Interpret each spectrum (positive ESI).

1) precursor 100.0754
56.0495/999[C3H6N+ (loss of C2H4O)] 57.0611/123 58.0547/90 71.0362/600
Annotation?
Ion formula C5H10NO+; adduct and structure open. tR 8.7 min.

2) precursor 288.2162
85.0740/404 127.1403/167 144.1132/29 229.1436/999[C12H21O4+ (loss of C3H9N)] 270.2172/20
What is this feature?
Ion formula C15H30NO4+; adduct and structure open. tR 10.4 min.

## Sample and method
Organism or sample type: Homo sapiens
Mass spectrometer: LTQ Orbitrap Velos (Thermo Scientific)
Material: maternal plasma
Data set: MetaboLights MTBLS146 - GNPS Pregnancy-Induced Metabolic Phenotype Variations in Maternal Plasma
